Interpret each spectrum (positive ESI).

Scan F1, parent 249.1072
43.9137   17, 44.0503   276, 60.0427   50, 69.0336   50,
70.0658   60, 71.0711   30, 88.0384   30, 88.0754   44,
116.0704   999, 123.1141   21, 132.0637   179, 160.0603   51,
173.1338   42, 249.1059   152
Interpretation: Likely formula C9H16N2O6 ([M+H]+, ion C9H17N2O6+). Estimated probability 0.96. Observed at 76.2 min.
Candidates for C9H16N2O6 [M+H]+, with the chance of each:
- 2-[2-[bis(carboxymethyl)amino]ethyl-methylamino]acetic acid, CN(CCN(CC(=O)O)CC(=O)O)CC(=O)O 39%
- CC(NCCN(CC(=O)O)CC(=O)O)C(=O)O (in silico) 3%
- something else 58%
Assigned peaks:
- m/z 249.1059 precursor
- m/z 160.0603 C6H10NO4+ (C3H7NO2 lost)
- m/z 116.0704 C5H10NO2+
- m/z 88.0754 C4H10NO+
- m/z 70.0658 C4H8N+
- m/z 69.0336 C4H5O+
- m/z 44.0503 C2H6N+

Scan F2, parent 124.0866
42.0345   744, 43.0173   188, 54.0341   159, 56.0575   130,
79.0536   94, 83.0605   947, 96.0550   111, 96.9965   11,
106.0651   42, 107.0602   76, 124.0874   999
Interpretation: Ion formula C6H10N3+; adduct and structure open. Estimated probability 1.00. Observed at 76.3 min.
Assigned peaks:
- m/z 124.0874 precursor
- m/z 107.0602 C6H7N2+ (NH3 lost)
- m/z 96.0550 C4H6N3+ (C2H4 lost)
- m/z 83.0605 C4H7N2+ (C2H3N lost)
- m/z 54.0341 C3H4N+ (C3H6N2 lost)
- m/z 42.0345 C2H4N+ (C4H6N2 lost)

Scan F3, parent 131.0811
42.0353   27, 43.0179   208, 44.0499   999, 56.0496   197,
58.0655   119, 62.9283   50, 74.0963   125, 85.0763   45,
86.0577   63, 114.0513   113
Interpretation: Likely formula C5H10N2O2 ([M+H]+, ion C5H11N2O2+). Estimated probability 0.94. Observed at 76.4 min.
Assigned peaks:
- m/z 85.0763 C4H9N2+ (CH2O2 lost)
- m/z 58.0655 C3H8N+ (C2H3NO2 lost)
- m/z 56.0496 C3H6N+ (C2H5NO2 lost)
- m/z 44.0499 C2H6N+ (C3H5NO2 lost)
- m/z 43.0179 C2H3O+ (C3H8N2O lost)

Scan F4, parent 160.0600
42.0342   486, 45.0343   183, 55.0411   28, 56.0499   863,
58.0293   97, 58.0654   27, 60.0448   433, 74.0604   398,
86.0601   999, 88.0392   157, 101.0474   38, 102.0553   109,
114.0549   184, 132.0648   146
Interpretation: Likely formula C6H9NO4 ([M+H]+, ion C6H10NO4+). Estimated probability 0.96. Observed at 76.4 min.
Candidates, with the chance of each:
- 2-(2-oxomorpholin-4-yl)acetic acid, O=C(O)CN1CCOC(=O)C1 as [M+H]+ 17%
- N-(2-hydroxyethyl)iminodiacetic acid, O=C(O)CN(CCO)CC(=O)O as [M+H-H2O]+ 17%
- 4-(2-hydroxyethyl)morpholine-2,5-dione, O=C1CN(CCO)C(=O)CO1 as [M+H]+ 7%
- something else 59%
Assigned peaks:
- m/z 132.0648 C5H10NO3+ (CO lost)
- m/z 114.0549 C5H8NO2+ (CH2O2 lost)
- m/z 102.0553 C4H8NO2+ (C2H2O2 lost)
- m/z 88.0392 C3H6NO2+ (C3H4O2 lost)
- m/z 86.0601 C4H8NO+ (C2H2O3 lost)
- m/z 74.0604 C3H8NO+ (C3H2O3 lost)
- m/z 60.0448 C2H6NO+
- m/z 58.0293 C2H4NO+
- m/z 56.0499 C3H6N+
- m/z 45.0343 C2H5O+
- m/z 42.0342 C2H4N+

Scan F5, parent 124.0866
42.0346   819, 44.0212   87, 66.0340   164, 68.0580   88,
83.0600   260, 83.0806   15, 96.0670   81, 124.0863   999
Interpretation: Ion formula C6H10N3+; adduct and structure open. Estimated probability 0.98. Observed at 76.4 min.
Assigned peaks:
- m/z 124.0863 precursor
- m/z 83.0600 C4H7N2+ (C2H3N lost)
- m/z 66.0340 C4H4N+ (C2H6N2 lost)
- m/z 42.0346 C2H4N+ (C4H6N2 lost)

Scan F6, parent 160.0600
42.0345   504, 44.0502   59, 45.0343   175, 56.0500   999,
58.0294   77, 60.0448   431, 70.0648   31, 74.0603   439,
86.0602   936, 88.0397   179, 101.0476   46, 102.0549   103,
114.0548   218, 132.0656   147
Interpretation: Likely formula C6H9NO4 ([M+H]+, ion C6H10NO4+). Class: Carboxylic acids and derivatives. Estimated probability 0.96. Observed at 76.4 min.
Candidates, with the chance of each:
- 2-(2-oxomorpholin-4-yl)acetic acid, O=C(O)CN1CCOC(=O)C1 as [M+H]+ 17%
- N-(2-hydroxyethyl)iminodiacetic acid, O=C(O)CN(CCO)CC(=O)O as [M+H-H2O]+ 17%
- 4-(2-hydroxyethyl)morpholine-2,5-dione, O=C1CN(CCO)C(=O)CO1 as [M+H]+ 7%
- something else 59%
Assigned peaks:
- m/z 132.0656 C5H10NO3+ (CO lost)
- m/z 114.0548 C5H8NO2+ (CH2O2 lost)
- m/z 102.0549 C4H8NO2+ (C2H2O2 lost)
- m/z 88.0397 C3H6NO2+ (C3H4O2 lost)
- m/z 86.0602 C4H8NO+ (C2H2O3 lost)
- m/z 74.0603 C3H8NO+ (C3H2O3 lost)
- m/z 60.0448 C2H6NO+
- m/z 58.0294 C2H4NO+
- m/z 56.0500 C3H6N+
- m/z 45.0343 C2H5O+
- m/z 44.0502 C2H6N+
- m/z 42.0345 C2H4N+

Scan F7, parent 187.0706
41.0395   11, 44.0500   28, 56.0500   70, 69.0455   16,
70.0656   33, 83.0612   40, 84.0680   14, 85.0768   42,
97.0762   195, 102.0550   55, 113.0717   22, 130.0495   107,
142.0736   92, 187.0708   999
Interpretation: Ion formula C7H11N2O4+; adduct and structure open. Estimated probability 0.99. Observed at 76.5 min.
Assigned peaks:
- m/z 187.0708 precursor
- m/z 130.0495 C5H8NO3+ (C2H3NO lost)
- m/z 113.0717 C5H9N2O+ (C2H2O3 lost)
- m/z 102.0550 C4H8NO2+ (C3H3NO2 lost)
- m/z 97.0762 C5H9N2+ (C2H2O4 lost)
- m/z 85.0768 C4H9N2+
- m/z 83.0612 C4H7N2+
- m/z 70.0656 C4H8N+
- m/z 69.0455 C3H5N2+
- m/z 56.0500 C3H6N+
- m/z 44.0500 C2H6N+
- m/z 41.0395 C3H5+

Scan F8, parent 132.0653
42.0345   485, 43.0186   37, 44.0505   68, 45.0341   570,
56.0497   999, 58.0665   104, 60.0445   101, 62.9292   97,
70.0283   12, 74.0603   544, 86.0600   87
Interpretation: Likely formula C5H9NO3 ([M+H]+, ion C5H10NO3+). Estimated probability 0.91. Observed at 76.5 min.
Candidates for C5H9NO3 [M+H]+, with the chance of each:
- 3-(2-hydroxyethyl)-1,3-oxazolidin-5-one, O=C1CN(CCO)CO1 6%
- 2-(1,3-oxazolidin-3-yl)acetic acid, O=C(O)CN1CCOC1 6%
- something else 88%
Assigned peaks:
- m/z 86.0600 C4H8NO+ (CH2O2 lost)
- m/z 74.0603 C3H8NO+ (C2H2O2 lost)
- m/z 60.0445 C2H6NO+ (C3H4O2 lost)
- m/z 56.0497 C3H6N+ (C2H4O3 lost)
- m/z 45.0341 C2H5O+ (C3H5NO2 lost)
- m/z 44.0505 C2H6N+ (C3H4O3 lost)
- m/z 42.0345 C2H4N+ (C3H6O3 lost)

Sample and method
Organism or sample type: Homo sapiens
Instrument: 6545 Q-TOF LC/MS
Project: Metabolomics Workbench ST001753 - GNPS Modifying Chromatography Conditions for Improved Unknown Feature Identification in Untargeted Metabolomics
